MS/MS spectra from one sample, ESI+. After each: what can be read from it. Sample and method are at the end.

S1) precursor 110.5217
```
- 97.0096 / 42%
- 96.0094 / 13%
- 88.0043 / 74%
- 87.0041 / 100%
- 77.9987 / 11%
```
No confident match or formula.

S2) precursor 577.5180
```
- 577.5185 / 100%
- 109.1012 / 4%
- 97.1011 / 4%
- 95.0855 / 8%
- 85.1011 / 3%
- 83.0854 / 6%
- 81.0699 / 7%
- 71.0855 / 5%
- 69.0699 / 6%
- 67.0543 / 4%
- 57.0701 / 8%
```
Composition C37H69O4+; not identified further. Likely class: Glycerolipids. (p = 1.00).
Peak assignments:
- 57.0701 = C4H9+
- 67.0543 = C5H7+
- 69.0699 = C5H9+
- 71.0855 = C5H11+
- 81.0699 = C6H9+
- 83.0854 = C6H11+
- 85.1011 = C6H13+
- 95.0855 = C7H11+
- 97.1011 = C7H13+
- 109.1012 = C8H13+
- 577.5185 = precursor

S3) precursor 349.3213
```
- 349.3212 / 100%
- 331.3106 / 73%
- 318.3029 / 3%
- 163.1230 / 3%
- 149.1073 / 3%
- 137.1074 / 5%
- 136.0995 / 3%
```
Ion C22H41N2O+, likely [M+H]+ of C22H40N2O; structure open. (p = 0.75).
Peak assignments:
- 137.1074 = C8H13N2+
- 149.1073 = C9H13N2+
- 163.1230 = C10H15N2+ (loss of C12H26O)
- 331.3106 = C22H39N2+ (loss of H2O)
- 349.3212 = precursor

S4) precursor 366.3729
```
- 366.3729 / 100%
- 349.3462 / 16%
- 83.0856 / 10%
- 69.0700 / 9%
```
Composition C24H48NO+; not identified further. (p = 0.99).
Peak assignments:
- 69.0700 = C5H9+
- 83.0856 = C6H11+
- 349.3462 = C24H45O+ (loss of NH3)
- 366.3729 = precursor

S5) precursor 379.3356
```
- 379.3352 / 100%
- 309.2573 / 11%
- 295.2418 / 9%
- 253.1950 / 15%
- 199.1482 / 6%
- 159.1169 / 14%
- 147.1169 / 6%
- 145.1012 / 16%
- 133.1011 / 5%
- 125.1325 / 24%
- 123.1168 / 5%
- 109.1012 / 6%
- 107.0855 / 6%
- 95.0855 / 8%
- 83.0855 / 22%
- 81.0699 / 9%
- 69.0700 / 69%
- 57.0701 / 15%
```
Composition C28H43+; not identified further. Likely class: Steroids and steroid derivatives. (p = 1.00).
Peak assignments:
- 57.0701 = C4H9+
- 69.0700 = C5H9+
- 81.0699 = C6H9+
- 83.0855 = C6H11+
- 95.0855 = C7H11+
- 107.0855 = C8H11+
- 109.1012 = C8H13+
- 123.1168 = C9H15+
- 125.1325 = C9H17+
- 133.1011 = C10H13+
- 145.1012 = C11H13+
- 147.1169 = C11H15+
- 159.1169 = C12H15+
- 199.1482 = C15H19+ (loss of C13H24)
- 253.1950 = C19H25+ (loss of C9H18)
- 295.2418 = C22H31+ (loss of C6H12)
- 309.2573 = C23H33+ (loss of C5H10)
- 379.3352 = precursor

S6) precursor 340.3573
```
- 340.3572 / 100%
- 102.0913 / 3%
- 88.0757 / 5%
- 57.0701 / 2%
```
Ion C22H46NO+, likely [M+H]+ of C22H45NO; structure open. (p = 0.99).
Peak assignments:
- 57.0701 = C4H9+
- 88.0757 = C4H10NO+
- 102.0913 = C5H12NO+
- 340.3572 = precursor
Chance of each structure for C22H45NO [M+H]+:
- Docosanamide, CCCCCCCCCCCCCCCCCCCCCC(N)=O (0.10)
- 4-octadecylmorpholine, CCCCCCCCCCCCCCCCCCN1CCOCC1 (0.07)
- not listed (0.83)

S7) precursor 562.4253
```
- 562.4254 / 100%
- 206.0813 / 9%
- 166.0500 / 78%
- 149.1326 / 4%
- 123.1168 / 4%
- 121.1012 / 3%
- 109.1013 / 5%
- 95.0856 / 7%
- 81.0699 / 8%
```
Composition C37H56NO3+; not identified further. Likely class: Prenol lipids. (p = 0.99).
Peak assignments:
- 81.0699 = C6H9+
- 95.0856 = C7H11+
- 109.1013 = C8H13+
- 121.1012 = C9H13+
- 123.1168 = C9H15+
- 149.1326 = C11H17+
- 166.0500 = C8H8NO3+
- 206.0813 = C11H12NO3+
- 562.4254 = precursor

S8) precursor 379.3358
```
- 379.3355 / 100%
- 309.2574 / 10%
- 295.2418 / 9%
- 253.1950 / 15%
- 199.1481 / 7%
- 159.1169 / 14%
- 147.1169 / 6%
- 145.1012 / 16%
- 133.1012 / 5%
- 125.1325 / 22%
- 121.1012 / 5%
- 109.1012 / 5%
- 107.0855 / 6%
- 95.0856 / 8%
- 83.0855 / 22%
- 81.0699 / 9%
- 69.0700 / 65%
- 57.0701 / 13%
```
Composition C28H43+; not identified further. (p = 1.00).
Peak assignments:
- 57.0701 = C4H9+
- 69.0700 = C5H9+
- 81.0699 = C6H9+
- 83.0855 = C6H11+
- 95.0856 = C7H11+
- 107.0855 = C8H11+
- 109.1012 = C8H13+
- 121.1012 = C9H13+
- 125.1325 = C9H17+
- 133.1012 = C10H13+
- 145.1012 = C11H13+
- 147.1169 = C11H15+
- 159.1169 = C12H15+
- 199.1481 = C15H19+ (loss of C13H24)
- 253.1950 = C19H25+ (loss of C9H18)
- 295.2418 = C22H31+ (loss of C6H12)
- 309.2574 = C23H33+ (loss of C5H10)
- 379.3355 = precursor
Chance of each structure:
- Ergosterol, CC(C)C(C)C=CC(C)C1CCC2C3=CC=C4CC(O)CCC4(C)C3CCC21C as [M+H-H2O]+ (0.26)
- CC(C)C(C)C=CC(C)C1CCC2C3C(O)C=C4CC(O)CCC4(C)C3CCC12C as [M+H-2H2O]+ (0.08)
- CC1=C(C=CC2=CCCC3(C)C2CCC3C(C)C=CC(C)C(C)C)CC(O)CC1 as [M+H-H2O]+ (0.04)
- ergosta-7,22-diene-3beta,6beta-diol, CC(C)C(C)C=CC(C)C1CCC2C3=CC(O)C4CC(O)CCC4(C)C3CCC21C as [M+H-2H2O]+ (0.03)
- not listed (0.59)

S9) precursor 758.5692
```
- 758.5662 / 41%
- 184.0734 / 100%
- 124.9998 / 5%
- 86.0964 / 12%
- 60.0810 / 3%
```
Lipid PC 34:2 (C42H80NO8P, [M+H]+); chains and positions are not fixed. (p = 0.98).
Peak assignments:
- 86.0964 = C5H12N+
- 124.9998 = C2H6O4P+
- 184.0734 = C5H15NO4P+
- 758.5662 = precursor

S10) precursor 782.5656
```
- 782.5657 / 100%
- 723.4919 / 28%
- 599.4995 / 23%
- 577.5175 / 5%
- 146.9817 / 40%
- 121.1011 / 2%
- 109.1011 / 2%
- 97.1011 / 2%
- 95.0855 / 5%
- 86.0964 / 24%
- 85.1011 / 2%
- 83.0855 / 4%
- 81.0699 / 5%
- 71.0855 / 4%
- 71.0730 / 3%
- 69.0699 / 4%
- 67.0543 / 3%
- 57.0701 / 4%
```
Best ion formula, uncertain: C42H82NNaO8P+. Likely class: Glycerophospholipids. (p = 0.64).
Peak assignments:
- 57.0701 = C4H9+
- 67.0543 = C5H7+
- 69.0699 = C5H9+
- 71.0855 = C5H11+
- 81.0699 = C6H9+
- 83.0855 = C6H11+
- 85.1011 = C6H13+
- 86.0964 = C5H12N+
- 95.0855 = C7H11+
- 97.1011 = C7H13+
- 109.1011 = C8H13+
- 121.1011 = C9H13+
- 146.9817 = C2H5NaO4P+
- 599.4995 = C37H68NaO4+ (loss of C5H14NO4P)
- 723.4919 = C39H73NaO8P+ (loss of C3H9N)
- 782.5657 = precursor

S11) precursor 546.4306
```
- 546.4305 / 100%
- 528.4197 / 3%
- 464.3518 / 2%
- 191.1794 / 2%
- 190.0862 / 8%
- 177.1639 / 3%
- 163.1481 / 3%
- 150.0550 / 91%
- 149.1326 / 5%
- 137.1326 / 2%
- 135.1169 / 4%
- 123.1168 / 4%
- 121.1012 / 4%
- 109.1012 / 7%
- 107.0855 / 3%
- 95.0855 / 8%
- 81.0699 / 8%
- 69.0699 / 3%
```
Composition C37H56NO2+; not identified further. Likely class: Prenol lipids. (p = 1.00).
Peak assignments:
- 81.0699 = C6H9+
- 95.0855 = C7H11+
- 109.1012 = C8H13+
- 121.1012 = C9H13+
- 123.1168 = C9H15+
- 135.1169 = C10H15+
- 149.1326 = C11H17+
- 150.0550 = C8H8NO2+
- 190.0862 = C11H12NO2+
- 546.4305 = precursor

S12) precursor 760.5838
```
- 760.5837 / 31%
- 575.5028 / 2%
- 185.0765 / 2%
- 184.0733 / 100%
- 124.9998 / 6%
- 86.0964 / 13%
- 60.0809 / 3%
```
Fragments are those of a phosphatidylcholine. Mass fits PC 34:1, C42H82NO8P, as [M+H]+.
Peak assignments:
- 86.0964 = C5H12N+
- 124.9998 = C2H6O4P+
- 184.0733 = C5H15NO4P+
- 760.5837 = precursor

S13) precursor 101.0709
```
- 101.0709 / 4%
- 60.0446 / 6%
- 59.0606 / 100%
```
Ion C4H9N2O+, likely [M+H]+ of C4H8N2O; structure open. Likely class: Carboxylic acids and derivatives. (p = 0.98).
Peak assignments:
- 59.0606 = C2H7N2+ (loss of C2H2O)
- 60.0446 = C2H6NO+ (loss of C2H3N)
- 101.0709 = precursor

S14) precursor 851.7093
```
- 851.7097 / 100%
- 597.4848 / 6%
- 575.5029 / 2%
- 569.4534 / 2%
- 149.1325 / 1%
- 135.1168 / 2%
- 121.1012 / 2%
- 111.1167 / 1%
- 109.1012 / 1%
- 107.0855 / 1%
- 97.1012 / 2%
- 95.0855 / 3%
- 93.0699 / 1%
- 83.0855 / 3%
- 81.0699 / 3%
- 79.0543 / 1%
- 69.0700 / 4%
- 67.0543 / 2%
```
Ion C53H96NaO6+, likely [M+Na]+ of C53H96O6; structure open. Likely class: Glycerolipids. (p = 0.98).
Peak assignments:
- 67.0543 = C5H7+
- 69.0700 = C5H9+
- 79.0543 = C6H7+
- 81.0699 = C6H9+
- 83.0855 = C6H11+
- 93.0699 = C7H9+
- 95.0855 = C7H11+
- 97.1012 = C7H13+
- 107.0855 = C8H11+
- 109.1012 = C8H13+
- 111.1167 = C8H15+
- 121.1012 = C9H13+
- 135.1168 = C10H15+
- 149.1325 = C11H17+
- 569.4534 = C35H62NaO4+
- 597.4848 = C37H66NaO4+
- 851.7097 = precursor
